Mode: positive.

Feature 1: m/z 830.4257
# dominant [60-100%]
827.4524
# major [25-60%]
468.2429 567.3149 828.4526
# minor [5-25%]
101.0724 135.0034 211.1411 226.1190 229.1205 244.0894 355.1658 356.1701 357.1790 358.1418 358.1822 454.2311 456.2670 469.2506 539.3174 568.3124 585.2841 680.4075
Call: Unassigned. Observed at 234 s.

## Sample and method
Source given for the study: food metagenome
MS platform: maXis
Preparation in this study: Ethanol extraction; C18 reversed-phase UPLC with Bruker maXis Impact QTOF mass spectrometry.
Material: food
Method: C18 RP-UPLC, Bruker maXis Impact QTOF
Extract: ethanol
Study: ONR - Human Diet - QTOF
Repository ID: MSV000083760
